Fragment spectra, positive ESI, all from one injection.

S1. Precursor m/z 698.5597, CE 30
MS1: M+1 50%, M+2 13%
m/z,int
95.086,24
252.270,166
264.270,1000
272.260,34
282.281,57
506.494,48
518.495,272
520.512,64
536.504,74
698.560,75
hexosylceramide; HexCer 18:1;O2/16:1; C40H75NO8; [M+H]+. Double-bond positions are not determined. It comes off at 4.9 min.
Assigned peaks: 252.270 C17H34N+; 264.270 C18H34N+; 282.281 C18H36NO+; 506.494 C33H64NO2+; 518.495 C34H64NO2+; 520.512 C34H66NO2+; 698.560 C40H76NO8+ (precursor)

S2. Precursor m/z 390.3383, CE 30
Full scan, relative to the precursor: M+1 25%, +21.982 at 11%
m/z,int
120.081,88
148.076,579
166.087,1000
Ion C25H44NO2+, likely [M+H]+ of C25H43NO2; structure open. Class: Benzene and substituted derivatives. Estimated probability 0.79. It comes off at 4.4 min.
Assigned peaks: 120.081 C8H10N+; 148.076 C9H10NO+; 166.087 C9H12NO2+

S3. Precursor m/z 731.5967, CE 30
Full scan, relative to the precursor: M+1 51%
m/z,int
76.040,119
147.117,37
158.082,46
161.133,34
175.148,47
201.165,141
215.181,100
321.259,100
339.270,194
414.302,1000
Ion C44H79N2O6+, likely [M+NH4]+ of C44H75NO6; structure open. Class: Steroids and steroid derivatives. Estimated probability 0.96. It comes off at 4.4 min.
Possible structures for C44H75NO6 [M+NH4]+ (probability): CCCCCCCCC=CCCCCCCCC(=O)OC1CCC2(C)C(C1)CC(O)C1C2CCC2(C)C(C(C)CCC(=O)NCC(=O)O)CCC12 (in silico), p=11%; CCCCCCCCC=CCCCCCCCC(=O)OC1CCC2(C)C(CCC3C2CC(O)C2(C)C(C(C)CCC(=O)NCC(=O)O)CCC32)C1 (in silico), p=4%; CCCCCCC(O)CC=CCCCCCCCC(=O)OC1CC2C(CCC3CCCCC32C)C2CCC(C(C)CCC(=O)NCC(=O)O)C12C (in silico), p=3%; none of these, p=82%
Assigned peaks: 76.040 C2H6NO2+; 158.082 C7H12NO3+; 175.148 C13H19+; 201.165 C15H21+; 215.181 C16H23+; 321.259 C24H33+; 339.270 C24H35O+; 414.302 C26H40NO3+

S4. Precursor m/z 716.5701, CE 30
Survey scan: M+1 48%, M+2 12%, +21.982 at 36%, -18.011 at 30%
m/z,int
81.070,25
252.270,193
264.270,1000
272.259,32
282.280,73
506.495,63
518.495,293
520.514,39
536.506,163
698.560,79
[M+H]+ of HexCer 34:1;O3, C40H77NO9; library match, given at the level the spectrum supports. Sum composition; the individual chains are not resolved. Belongs to hexosylceramide. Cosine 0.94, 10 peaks. It comes off at 4.9 min.
Assigned peaks: 252.270 C17H34N+; 264.270 C18H34N+; 272.259 C16H34NO2+; 282.280 C18H36NO+; 506.495 C33H64NO2+; 536.506 C34H66NO3+; 698.560 C40H76NO8+ (H2O lost)

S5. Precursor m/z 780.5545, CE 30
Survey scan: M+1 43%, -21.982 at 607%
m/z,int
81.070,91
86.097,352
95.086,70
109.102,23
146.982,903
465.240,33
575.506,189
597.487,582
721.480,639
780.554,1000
Ion C42H80NNaO8P+, likely [M+Na]+ of C42H80NO8P; structure open. Class: Glycerophospholipids. Estimated probability 0.98. It comes off at 5.1 min.
Assigned peaks: 81.070 C6H9+; 86.097 C5H12N+; 95.086 C7H11+; 146.982 C2H5NaO4P+; 575.506 C37H67O4+; 721.480 C39H71NaO8P+ (C3H9N lost); 780.554 C42H80NNaO8P+ (precursor)

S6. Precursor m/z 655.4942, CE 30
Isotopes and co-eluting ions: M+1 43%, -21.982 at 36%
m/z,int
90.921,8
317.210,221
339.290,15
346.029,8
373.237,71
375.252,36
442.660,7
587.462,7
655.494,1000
Ion C39H68NaO6+, likely [M+Na]+ of C39H68O6; structure open. Estimated probability 0.92. It comes off at 4.9 min.
Assigned peaks: 317.210 C18H30NaO3+; 339.290 C21H39O3+; 373.237 C21H34NaO4+; 375.252 C21H36NaO4+; 655.494 C39H68NaO6+ (precursor)

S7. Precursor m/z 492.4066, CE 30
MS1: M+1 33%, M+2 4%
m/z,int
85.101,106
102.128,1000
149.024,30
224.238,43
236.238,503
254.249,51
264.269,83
Ion formula probably C30H54NO4+. Estimated probability 0.74. It comes off at 5.1 min.
Possible structures for C30H53NO4 [M+H]+ (probability): CCCCCCNC(=O)CCC(C)C1CCC2C3C(O)CC4CC(O)CCC4(C)C3CC(O)C12C, p=41%; CCCCCCNC(=O)CCC(C)C1CCC2C3C(O)C(O)C4CC(O)CCC4(C)C3CCC12C (in silico), p=7%; none of these, p=52%
Assigned peaks: 85.101 C6H13+; 102.128 C6H16N+; 224.238 C15H30N+; 236.238 C16H30N+; 254.249 C16H32NO+; 264.269 C18H34N+

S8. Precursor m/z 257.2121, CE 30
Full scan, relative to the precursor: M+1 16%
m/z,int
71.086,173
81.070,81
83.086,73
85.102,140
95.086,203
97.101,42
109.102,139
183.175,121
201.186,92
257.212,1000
Composition C15H29O3+; not identified further. Class: Glycerolipids. Estimated probability 1.00. It comes off at 4.4 min.
Assigned peaks: 71.086 C5H11+; 81.070 C6H9+; 83.086 C6H11+; 85.102 C6H13+; 95.086 C7H11+; 97.101 C7H13+; 109.102 C8H13+; 183.175 C12H23O+ (C3H6O2 lost); 201.186 C12H25O2+ (C3H4O lost); 257.212 C15H29O3+ (precursor)

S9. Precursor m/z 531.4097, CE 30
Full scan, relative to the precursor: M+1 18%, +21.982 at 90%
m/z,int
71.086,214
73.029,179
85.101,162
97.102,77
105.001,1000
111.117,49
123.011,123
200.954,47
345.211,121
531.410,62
[M+H]+ of C30H58O5S; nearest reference CCCCCCCCCCCCOC(=O)CCSCCC(=O)OCCCCCCC(O)CCCCC, or a close isomer. Chain, branch and double-bond positions are not determined. Belongs to Organic acids and derivatives / Carboxylic acids and derivatives. It comes off at 4.6 min.
Assigned peaks: 71.086 C5H11+; 73.029 C3H5O2+; 85.101 C6H13+; 97.102 C7H13+; 105.001 C3H5O2S+; 111.117 C8H15+; 123.011 C3H7O3S+; 345.211 C18H33O4S+; 531.410 C30H59O5S+ (precursor)

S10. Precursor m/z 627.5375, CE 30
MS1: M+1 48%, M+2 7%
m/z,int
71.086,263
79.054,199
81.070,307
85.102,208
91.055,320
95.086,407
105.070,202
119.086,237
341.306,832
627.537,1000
Composition C41H71O4+; not identified further. Class: Glycerolipids. Estimated probability 0.96. It comes off at 4.9 min.
Assigned peaks: 71.086 C5H11+; 79.054 C6H7+; 81.070 C6H9+; 85.102 C6H13+; 91.055 C7H7+; 95.086 C7H11+; 105.070 C8H9+; 119.086 C9H11+; 341.306 C21H41O3+; 627.537 C41H71O4+ (precursor)

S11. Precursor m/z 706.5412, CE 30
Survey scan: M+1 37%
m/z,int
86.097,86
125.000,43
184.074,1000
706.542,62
Ion C38H77NO8P+, likely [M+H]+ of C38H76NO8P; structure open. Class: Glycerophospholipids. Estimated probability 0.96. It comes off at 4.9 min.
Assigned peaks: 86.097 C5H12N+; 125.000 C2H6O4P+; 184.074 C5H15NO4P+; 706.542 C38H77NO8P+ (precursor)

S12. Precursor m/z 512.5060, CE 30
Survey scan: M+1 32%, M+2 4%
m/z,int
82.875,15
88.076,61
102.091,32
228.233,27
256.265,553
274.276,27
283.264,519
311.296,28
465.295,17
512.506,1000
Composition C32H66NO3+; not identified further. Estimated probability 0.99. It comes off at 4.8 min.
Assigned peaks: 88.076 C4H10NO+; 102.091 C5H12NO+; 228.233 C14H30NO+; 256.265 C16H34NO+; 274.276 C16H36NO2+; 283.264 C18H35O2+; 311.296 C20H39O2+; 512.506 C32H66NO3+ (precursor)

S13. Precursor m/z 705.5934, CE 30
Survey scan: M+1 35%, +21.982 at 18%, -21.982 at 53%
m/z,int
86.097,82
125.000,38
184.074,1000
Composition C39H82N2O6P+; not identified further. Class: Sphingolipids. Estimated probability 1.00. It comes off at 5.1 min.
Assigned peaks: 86.097 C5H12N+; 184.074 C5H15NO4P+

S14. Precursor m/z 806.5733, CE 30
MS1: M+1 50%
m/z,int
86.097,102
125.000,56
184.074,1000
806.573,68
Lipid PC 38:6 (C46H80NO8P, [M+H]+); chains and positions are not fixed. Estimated probability 0.98. It comes off at 4.9 min.
Assigned peaks: 86.097 C5H12N+; 125.000 C2H6O4P+; 184.074 C5H15NO4P+; 806.573 C46H81NO8P+ (precursor)

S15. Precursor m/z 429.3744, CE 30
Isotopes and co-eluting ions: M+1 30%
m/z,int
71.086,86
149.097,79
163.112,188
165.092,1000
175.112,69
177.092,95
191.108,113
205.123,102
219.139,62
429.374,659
Composition C29H49O2+; not identified further. Class: Prenol lipids. Estimated probability 0.99. It comes off at 4.4 min.
Assigned peaks: 71.086 C5H11+; 149.097 C10H13O+; 163.112 C11H15O+; 165.092 C10H13O2+; 175.112 C12H15O+; 177.092 C11H13O2+; 191.108 C12H15O2+; 205.123 C13H17O2+; 219.139 C14H19O2+; 429.374 C29H49O2+ (precursor)

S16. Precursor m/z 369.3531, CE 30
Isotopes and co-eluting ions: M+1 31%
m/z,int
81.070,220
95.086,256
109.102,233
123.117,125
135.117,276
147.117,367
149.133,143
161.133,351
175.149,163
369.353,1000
Composition C27H45+; not identified further. Class: Steroids and steroid derivatives. Estimated probability 1.00. It comes off at 4.9 min.
Assigned peaks: 81.070 C6H9+; 95.086 C7H11+; 109.102 C8H13+; 123.117 C9H15+; 135.117 C10H15+; 147.117 C11H15+; 149.133 C11H17+; 161.133 C12H17+; 175.149 C13H19+; 369.353 C27H45+ (precursor)

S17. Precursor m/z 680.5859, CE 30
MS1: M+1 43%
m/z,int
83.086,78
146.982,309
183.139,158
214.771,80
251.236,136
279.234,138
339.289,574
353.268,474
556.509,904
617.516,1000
Not annotated. It comes off at 5.1 min.

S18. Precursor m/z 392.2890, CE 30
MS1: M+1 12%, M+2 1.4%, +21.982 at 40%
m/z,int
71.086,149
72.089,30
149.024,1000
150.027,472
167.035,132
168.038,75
Unknown. It comes off at 5.1 min.

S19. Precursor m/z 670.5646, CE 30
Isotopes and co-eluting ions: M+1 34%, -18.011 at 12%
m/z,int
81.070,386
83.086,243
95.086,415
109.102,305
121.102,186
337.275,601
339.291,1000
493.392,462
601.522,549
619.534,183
Composition C39H76NO7+; not identified further. Estimated probability 0.91. It comes off at 5.0 min.
Assigned peaks: 81.070 C6H9+; 83.086 C6H11+; 95.086 C7H11+; 109.102 C8H13+; 121.102 C9H13+; 337.275 C21H37O3+; 339.291 C21H39O3+

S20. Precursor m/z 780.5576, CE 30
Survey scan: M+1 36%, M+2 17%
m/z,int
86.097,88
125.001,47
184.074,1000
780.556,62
Ion C44H79NO8P+, likely [M+H]+ of C44H78NO8P; structure open. Class: Glycerophospholipids. Estimated probability 1.00. It comes off at 4.6 min.
Assigned peaks: 86.097 C5H12N+; 125.001 C2H6O4P+; 184.074 C5H15NO4P+; 780.556 C44H79NO8P+ (precursor)

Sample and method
Source: Homo sapiens
Mass spectrometer: Thermo Q Exactive Plus Orbitrap
Run details: method: CSH, positive mode; material: jejunum lumen supernatant; time: time point 8; factor: Time point 8
Project: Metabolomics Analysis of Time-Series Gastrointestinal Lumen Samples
